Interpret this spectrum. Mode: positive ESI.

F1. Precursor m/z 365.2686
91.0516 62
95.0863 72 C7H11+
105.0682 46
109.0643 122 C7H9O+
123.0801 52 C8H11O+
135.0795 60 C9H11O+
137.0593 57 C8H9O2+
151.0774 70
165.0897 58
193.1488 38
197.0582 35
208.1458 71
221.1509 50
263.2006 999 C17H27O2+
264.2037 86
347.2582 240 C22H35O3+ (H2O lost)
348.2627 46
365.2667 123 C22H37O4+ precursor
Assignment: Ion formula C22H37O4+; adduct and structure open. Confidence 0.98. Retention 7.5 min.
Candidates, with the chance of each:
  4% CC(C)CCC1=C(O)C(C)(CCC(C)C)C(=O)C(C(=O)CC(C)C)=C1O as [M+H]+
  4% misoprostol, CCCCC(C)(O)CC=CC1C(O)CC(=O)C1CCCCCCC(=O)OC as [M+H-H2O]+
  3% CC(C)=CCC(O)C1(C)C(O)=C(C(=O)CC(C)C)C(=O)C1CCC(C)C as [M+H]+
  89% none of these

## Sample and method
Source given for the study: Porites
Instrument: maXis
Method: maXis QTOF
Project: Coral Interface Metabolomics
